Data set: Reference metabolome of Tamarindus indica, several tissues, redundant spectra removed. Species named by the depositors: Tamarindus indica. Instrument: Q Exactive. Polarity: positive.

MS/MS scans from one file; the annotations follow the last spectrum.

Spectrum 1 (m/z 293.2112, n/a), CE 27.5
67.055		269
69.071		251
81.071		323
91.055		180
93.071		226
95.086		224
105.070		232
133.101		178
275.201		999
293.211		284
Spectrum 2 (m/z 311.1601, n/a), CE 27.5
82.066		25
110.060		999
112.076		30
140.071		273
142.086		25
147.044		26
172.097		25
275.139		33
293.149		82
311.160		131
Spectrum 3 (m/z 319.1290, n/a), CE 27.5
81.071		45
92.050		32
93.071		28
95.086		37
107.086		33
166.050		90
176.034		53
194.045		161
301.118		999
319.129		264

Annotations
1 (293.2112): C18H29O3+; most likely C18H28O3 as [M+H]+. No structure assigned. Likely class: Fatty Acyls.
2 (311.1601): The ion is C15H23N2O5+.
3 (319.1290): C16H19N2O5+; most likely C16H18N2O5 as [M+H]+. No structure assigned.
